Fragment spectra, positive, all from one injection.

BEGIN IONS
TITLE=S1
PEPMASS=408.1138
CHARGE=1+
113.0234 100 C5H5O3+
103.0391 20 C4H7O3+
243.0500 13 C10H11O7+
85.0286 12 C4H5O2+
373.1654 8
391.1779 7
345.1707 4
327.1594 3
355.1545 3
359.1502 3
313.1432 2
391.1373 2
331.1549 2
END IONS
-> Likely formula C15H18O12 ([M+NH4]+, ion C15H22NO12+). Retention time: 386 s.

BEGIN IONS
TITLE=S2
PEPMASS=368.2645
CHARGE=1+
183.1382 100 C11H19O2+
333.2274 57 C17H33O6+ (H2O + NH3 lost)
139.1119 52 C9H15O+
333.1699 31
89.0599 28 C4H9O2+
245.1751 26
121.1013 24 C9H13+
351.1810 22
351.1434 22
201.1487 22 C11H21O3+
333.1334 17
305.1389 15
93.0701 14 C7H9+
315.1591 14
81.0702 13 C6H9+
157.1225 12 C9H17O2+
287.1642 12
305.1749 11
273.1124 11
291.1231 11
336.1452 10
133.0858 10 C6H13O3+
END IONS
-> Likely formula C17H34O7 ([M+NH4]+, ion C17H38NO7+). Retention time: 389 s.

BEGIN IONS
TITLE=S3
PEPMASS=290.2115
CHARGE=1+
290.2117 100 C18H28NO2+ (precursor)
131.0857 93 C10H11+
91.0543 87 C7H7+
117.0700 86 C9H9+
237.1641 38 C18H21+ (2 H2O + NH3 lost)
272.2011 30 C18H26NO+ (H2O lost)
143.0857 26 C11H11+
129.0700 25 C10H9+
181.1011 21
105.0700 20 C8H9+
95.0856 20 C7H11+
81.0701 19 C6H9+
109.1013 18 C8H13+
255.1750 18 C18H23O+ (H2O + NH3 lost)
145.1013 17 C11H13+
141.0700 13 C11H9+
241.1074 13
123.1169 12 C9H15+
157.1013 12 C12H13+
107.0856 10 C8H11+
147.0805 10 C10H11O+
93.0700 9 C7H9+
END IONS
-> The ion is C18H28NO2+. Retention time: 390 s.

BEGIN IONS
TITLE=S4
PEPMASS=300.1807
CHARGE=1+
283.1542 100 C15H23O5+ (NH3 lost)
155.1068 78 C9H15O2+
265.1436 39 C15H21O4+ (H2O + NH3 lost)
223.1331 36 C13H19O3+ (C2H7NO2 lost)
225.1124 24 C12H17O4+ (C3H9NO lost)
181.0861 21 C10H13O3+
113.0962 19 C7H13O+
97.0649 10 C6H9O+
207.1016 10 C12H15O3+ (C3H11NO2 lost)
113.0598 9 C6H9O2+
247.1331 9 C15H19O3+ (2 H2O + NH3 lost)
107.0857 8 C8H11+
181.1222 8 C11H17O2+
205.1225 7 C13H17O2+ (C2H9NO3 lost)
95.0856 6 C7H11+
123.0805 6 C8H11O+
153.0912 5 C9H13O2+
111.0806 5 C7H11O+
125.0963 5 C8H13O+
177.1276 5 C12H17O+
163.1119 5 C11H15O+
179.1068 4 C11H15O2+
END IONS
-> Likely formula C15H22O5 ([M+NH4]+, ion C15H26NO5+). Retention time: 390 s.

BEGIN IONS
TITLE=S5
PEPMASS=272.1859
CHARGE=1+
241.1436 100 C13H21O4+ (CH5N lost)
240.1595 64 C13H22NO3+ (CH4O lost)
223.1326 50 C13H19O3+ (CH7NO lost)
167.1433 45 C11H19O+
223.0973 33
111.0442 31 C6H7O2+
195.1380 28 C12H19O2+ (C2H7NO2 lost)
205.1225 27 C13H17O2+ (CH9NO2 lost)
237.1125 26
255.1230 25
177.1274 17 C12H17O+ (C2H9NO3 lost)
159.1169 15 C12H15+
149.1328 15 C11H17+
177.0912 13 C11H13O2+ (C3H13NO2 lost)
145.1013 12 C11H13+
209.1175 12 C12H17O3+ (C2H9NO lost)
187.1119 11 C13H15O+ (CH11NO3 lost)
81.0700 11 C6H9+
195.1015 10 C11H15O3+ (C3H11NO lost)
135.0806 9 C9H11O+
237.1484 9 C14H21O3+ (H2O + NH3 lost)
107.0856 9 C8H11+
END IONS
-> The ion is C14H26NO4+. Retention time: 392 s.

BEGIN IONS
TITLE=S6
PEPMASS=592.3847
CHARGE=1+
592.3850 100 C33H54NO8+ (precursor)
140.1071 84 C8H14NO+
574.3740 11 C33H52NO7+ (H2O lost)
122.0965 8 C8H12N+
532.3633 4 C31H50NO6+ (C2H4O2 lost)
END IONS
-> The ion is C33H54NO8+. Retention time: 394 s.

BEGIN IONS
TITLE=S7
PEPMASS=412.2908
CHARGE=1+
183.1382 100 C11H19O2+
139.1118 42 C9H15O+
377.2535 36 C19H37O7+ (H2O + NH3 lost)
89.0599 24 C4H9O2+
201.1485 21 C11H21O3+
121.1013 17 C9H13+
133.0861 15 C6H13O3+
245.1751 14
289.2016 12
377.1580 11
81.0701 10 C6H9+
93.0700 9 C7H9+
363.1440 8
395.1706 8
317.1387 7
345.1333 6
331.1540 6
349.1650 6
157.1225 5 C9H17O2+
97.0648 5 C6H9O+
395.2576 5
299.1282 5
END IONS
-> Likely formula C19H38O8 ([M+NH4]+, ion C19H42NO8+). Retention time: 395 s.

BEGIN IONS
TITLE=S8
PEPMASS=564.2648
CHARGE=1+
193.0497 100 C10H9O4+
117.0547 44 C5H9O3+
237.0759 24 C12H13O5+
149.0235 12 C8H5O3+
161.0811 3
281.1023 2
353.1233 2
END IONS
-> Best formula C25H38O13 as [M+NH4]+; not identified further. Retention time: 396 s.

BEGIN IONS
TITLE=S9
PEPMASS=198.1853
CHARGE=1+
163.1482 100 C12H19+ (H2O + NH3 lost)
198.1853 87 C12H24NO+ (precursor)
83.0858 71 C6H11+
97.1013 53 C7H13+
181.1589 51 C12H21O+ (NH3 lost)
107.0857 33 C8H11+ (C4H13NO lost)
81.0702 32 C6H9+
114.0915 27 C6H12NO+ (C6H12 lost)
100.0758 26 C5H10NO+ (C7H14 lost)
95.0857 23 C7H11+
121.1013 22 C9H13+ (C3H11NO lost)
111.0805 22 C7H11O+ (C5H13N lost)
97.0649 20 C6H9O+
125.0961 18 C8H13O+ (C4H11N lost)
93.0700 15 C7H9+
86.0600 13 C4H8NO+
109.1013 11 C8H13+ (C4H11NO lost)
123.1169 11 C9H15+ (C3H9NO lost)
135.1167 10 C10H15+ (C2H9NO lost)
128.1072 9 C7H14NO+ (C5H10 lost)
124.0756 8
138.0999 8
END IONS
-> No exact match. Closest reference: 3-hydroxylauric acid, CCCCCCCCCC(O)CC(=O)O ([M+H-H2O]+ 199.1693), shifted by -0.9840 (+HN -O). That gives C12H24NO+. Suggests O replaced by NH (such as acid to amide). Retention time: 397 s.

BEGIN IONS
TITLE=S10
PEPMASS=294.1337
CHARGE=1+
115.0391 100 C5H7O3+
120.0809 67 C8H10N+
202.0863 41 C12H12NO2+ (C3H8O3 lost)
234.1127 21 C13H16NO3+ (C2H4O2 lost)
262.1076 17 C14H16NO4+ (CH4O lost)
87.0442 14 C4H7O2+
180.1021 12 C10H14NO2+
230.0815 11 C13H12NO3+ (C2H8O2 lost)
121.0649 8 C8H9O+
131.0493 4 C9H7O+
163.0756 4
221.1175 4
184.0759 3
294.1346 3 C15H20NO5+ (precursor)
174.0912 2
103.0543 2
END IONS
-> The ion is C15H20NO5+. Likely class: Carboxylic acids and derivatives. Retention time: 398 s.

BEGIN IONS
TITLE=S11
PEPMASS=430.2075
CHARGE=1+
363.1443 100 C19H23O7+ (CH9NO2 lost)
335.1494 85 C18H23O6+ (C2H9NO3 lost)
317.1388 75 C18H21O5+
395.1718 73
381.1551 73 C19H25O8+ (CH7NO lost)
303.1231 73 C17H19O5+
381.1174 59
345.1340 58 C19H21O6+ (CH11NO3 lost)
275.0917 54
275.1277 53
321.1332 53 C17H21O6+
289.1437 50 C17H21O4+
257.1173 47
377.1603 46 C20H25O7+ (2 H2O + NH3 lost)
261.1126 45
335.1121 44 C17H19O7+ (C3H13NO2 lost)
331.1172 44 C18H19O6+ (C2H13NO3 lost)
349.1288 43 C18H21O7+ (C2H11NO2 lost)
353.1612 41
367.1772 40
243.1019 40
293.1390 40 C16H21O5+
END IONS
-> The ion is C20H32NO9+. Retention time: 398 s.

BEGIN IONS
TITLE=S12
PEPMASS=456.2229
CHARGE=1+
183.1382 100 C11H19O2+
139.1119 39 C9H15O+
89.0599 35 C4H9O2+
121.1012 20 C9H13+
133.0861 19 C6H13O3+
421.2762 19
201.1481 16 C11H21O3+
421.1918 14
81.0702 13 C6H9+
245.1749 13 C13H25O4+
93.0700 13 C7H9+
389.1635 12
407.1252 11
343.1547 10 C20H23O5+
361.1654 10 C20H25O6+ (C2H9NO3 lost)
361.1273 9
95.0857 9 C7H11+
97.0649 8 C6H9O+
315.1226 8
301.1435 8
407.1813 8
99.0441 8 C5H7O2+
END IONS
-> Likely formula C22H30O9 ([M+NH4]+, ion C22H34NO9+). Retention time: 398 s.
Possible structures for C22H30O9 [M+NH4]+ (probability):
  COC1C(=O)OC2OC34C(=O)OC5CC(C(C)(C)C)C21C53CC1OC(O)C(C)C14OC, p=0.10
  none of these, p=0.90

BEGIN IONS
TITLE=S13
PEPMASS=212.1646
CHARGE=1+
159.1170 100 C12H15+ (2 H2O + NH3 lost)
149.1327 84 C11H17+ (CH5NO2 lost)
81.0701 78 C6H9+
93.0700 77 C7H9+
135.1169 52 C10H15+ (C2H7NO2 lost)
177.1275 50 C12H17O+ (H2O + NH3 lost)
133.1013 32 C10H13+ (C2H9NO2 lost)
95.0856 28 C7H11+
107.0856 28 C8H11+
117.0700 25 C9H9+ (C3H13NO2 lost)
79.0545 25 C6H7+
131.0856 24 C10H11+ (C2H11NO2 lost)
195.1381 21 C12H19O2+ (NH3 lost)
91.0543 20 C7H7+
97.0649 20 C6H9O+
83.0858 14 C6H11+
111.0806 13 C7H11O+
212.1647 13 C12H22NO2+ (precursor)
121.1013 13 C9H13+ (C3H9NO2 lost)
83.0494 9 C5H7O+
105.0700 8 C8H9+
99.0806 8 C6H11O+
END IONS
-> The ion is C12H22NO2+. Retention time: 399 s.

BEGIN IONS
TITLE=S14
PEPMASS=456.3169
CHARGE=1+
183.1381 100 C11H19O2+
139.1118 36 C9H15O+
89.0598 29 C4H9O2+
421.2792 23 C21H41O8+ (H2O + NH3 lost)
133.0860 18 C6H13O3+
121.1013 16 C9H13+
245.1750 15 C13H25O4+
201.1485 15 C11H21O3+
81.0701 9 C6H9+
93.0700 9 C7H9+
289.2015 7
157.1225 6 C9H17O2+
333.2278 6
95.0856 5 C7H11+
177.1123 5 C8H17O4+
97.0649 5 C6H9O+
439.2888 4
421.1865 4
99.0440 3
114.0915 3
361.1271 3
79.0546 3
END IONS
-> Likely formula C21H42O9 ([M+NH4]+, ion C21H46NO9+). Retention time: 401 s.
Possible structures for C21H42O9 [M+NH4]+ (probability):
  O=C(CCCCCCCCO)OCCOCCOCCOCCOCCOCCO (in silico), p=0.07
  O=C(O)CCCCCCCCOCCOCCOCCOCCOCCOCCO (in silico), p=0.03
  none of these, p=0.90

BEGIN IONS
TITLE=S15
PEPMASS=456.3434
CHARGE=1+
114.0915 100 C6H12NO+
456.3438 42 C24H46N3O5+ (precursor)
242.1754 39 C13H24NO3+
355.2593 23 C19H35N2O4+
259.2019 16 C13H27N2O3+
372.2856 11 C19H38N3O4+ (C5H8O lost)
421.1898 10
354.2755 10 C19H36N3O3+
389.1626 9
228.1595 8 C12H22NO3+
343.1547 8
146.1177 8 C7H16NO2+
407.1250 8
361.1653 8
241.1915 8 C13H25N2O2+
129.0912 7 C7H13O2+
341.2446 7 C18H33N2O4+
407.1802 7
227.1071 7 C15H15O2+
361.1283 7
301.1442 7
329.1389 6
END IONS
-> Likely formula C24H45N3O5 ([M+H]+, ion C24H46N3O5+). Likely class: Fatty Acyls. Retention time: 405 s.

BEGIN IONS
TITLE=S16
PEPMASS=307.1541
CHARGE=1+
215.1069 100 C14H15O2+ (C3H8O3 lost)
289.1439 71 C17H21O4+ (H2O lost)
307.1544 47 C17H23O5+ (precursor)
247.0967 35 C14H15O4+ (C3H8O lost)
187.1119 34 C13H15O+
195.1017 33 C11H15O3+
229.1224 31 C15H17O2+ (C2H6O3 lost)
173.0963 31 C12H13O+
135.0805 30 C9H11O+
179.0704 27 C10H11O3+
107.0856 23 C8H11+
109.0649 22 C7H9O+
271.1331 20 C17H19O3+ (2 H2O lost)
81.0337 20 C5H5O+
211.1119 20 C15H15O+ (C2H8O4 lost)
137.0598 19 C8H9O2+
247.1334 18 C15H19O3+ (C2H4O2 lost)
187.0757 17 C12H11O2+
181.0860 16 C10H13O3+
153.0912 16 C9H13O2+
257.1177 15 C16H17O3+ (CH6O2 lost)
119.0492 15 C8H7O+
END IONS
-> The ion is C17H23O5+. Retention time: 406 s.

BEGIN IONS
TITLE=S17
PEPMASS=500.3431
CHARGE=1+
183.1381 100 C11H19O2+
139.1118 35 C9H15O+
89.0598 33 C4H9O2+
133.0861 22 C6H13O3+
465.3064 17 C23H45O9+ (H2O + NH3 lost)
121.1013 16 C9H13+
201.1485 16 C11H21O3+
245.1748 12 C13H25O4+
81.0701 9 C6H9+
93.0700 9 C7H9+
289.2014 9
95.0857 6 C7H11+
97.0649 5 C6H9O+
157.1223 5 C9H17O2+
177.1124 5 C8H17O4+
199.1329 4 C11H19O3+
333.2283 4
99.0442 4 C5H7O2+
377.2529 4
451.1574 4
387.1404 4
373.1281 4
END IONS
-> Likely formula C23H46O10 ([M+NH4]+, ion C23H50NO10+). Retention time: 407 s.

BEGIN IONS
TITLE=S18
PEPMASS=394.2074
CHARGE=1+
83.0494 100 C5H7O+
87.0442 86 C4H7O2+
101.0598 71 C5H9O2+
155.0704 58 C8H11O3+
173.0811 43 C8H13O4+
187.0967 36 C9H15O4+
377.1592 30
169.0862 29 C9H13O3+
359.1490 20
359.1848 19
273.1324 18
105.0547 17 C4H9O3+
331.1543 13
377.1976 12
191.0912 12 C8H15O5+
345.1329 12
111.0440 12 C6H7O2+
341.1752 10
317.1385 10
205.1072 10 C9H17O5+
217.1071 9 C10H17O5+
291.1440 9 C13H23O7+
END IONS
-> Likely formula C17H28O9 ([M+NH4]+, ion C17H32NO9+). Likely class: Carboxylic acids and derivatives. Retention time: 407 s.
Possible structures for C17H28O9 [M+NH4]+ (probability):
  CCC(O)CC(=O)OC(C)CC(=O)OC(C)CC(=O)OC(C)CC(=O)O (in silico), p=0.09
  COC(=O)CC(C)OC(=O)CC(C)OC(=O)CC(C)OC(=O)CC(C)O (in silico), p=0.03
  none of these, p=0.88

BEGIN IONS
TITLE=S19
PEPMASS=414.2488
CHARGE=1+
183.1019 100 C10H15O3+
165.0913 62 C10H13O2+
379.1752 54
365.1605 47
143.0704 46 C7H11O3+
83.0494 46 C5H7O+
319.1543 43 C18H23O5+ (C3H13NO2 lost)
347.1493 42
95.0492 41 C6H7O+
125.0598 40 C7H9O2+
301.1436 39 C18H21O4+
365.1223 38
201.1122 36 C10H17O4+
109.0649 35 C7H9O+
95.0856 33 C7H11+
333.1698 33 C19H25O5+ (C2H11NO2 lost)
214.1440 33 C11H20NO3+
319.1176 32
361.1646 31
107.0857 30 C8H11+
207.1015 28 C12H15O3+
397.1926 28
END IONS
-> The ion is C21H36NO7+. Retention time: 408 s.

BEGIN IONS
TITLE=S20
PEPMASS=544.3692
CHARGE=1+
183.1382 100 C11H19O2+
89.0599 43 C4H9O2+
139.1119 38 C9H15O+
133.0861 25 C6H13O3+
121.1013 17 C9H13+
245.1750 14 C13H25O4+
201.1488 13 C11H21O3+
509.3314 11 C25H49O10+ (H2O + NH3 lost)
81.0702 9 C6H9+
289.2008 9 C15H29O5+
95.0857 8 C7H11+
93.0701 8 C7H9+
177.1126 8 C8H17O4+
157.1224 7 C9H17O2+
97.0650 7 C6H9O+
99.0443 5 C5H7O2+
199.1331 5 C11H19O3+
333.2277 4
79.0546 4 C6H7+
87.0445 4
83.0494 4
417.1557 3
END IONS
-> Likely formula C25H50O11 ([M+NH4]+, ion C25H54NO11+). Retention time: 412 s.

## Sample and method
Source given for the study: Ocean Environmental Samples
Mass spectrometer: Q Exactive
Method: Q Exactive
Setting: ocean, CCE P2107 cruise
Data set: 220420 CCEP2107JA EnvMetabOrbi
MassIVE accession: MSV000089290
